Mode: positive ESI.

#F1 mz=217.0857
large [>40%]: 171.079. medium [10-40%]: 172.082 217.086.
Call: Ion formula probably C13H13O3+. Observed at 2.8 min.
Peak formulas, by exact mass: m/z 171.079 C12H11O+ (loss of CH2O2); m/z 217.086 C13H13O3+ (precursor)

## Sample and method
Sample origin: Homo sapiens
Mass spectrometer: maXis
Study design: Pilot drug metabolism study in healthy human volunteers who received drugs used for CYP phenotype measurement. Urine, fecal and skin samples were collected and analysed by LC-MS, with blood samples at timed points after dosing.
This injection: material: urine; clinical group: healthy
Data set: DrugMetabolism
MassIVE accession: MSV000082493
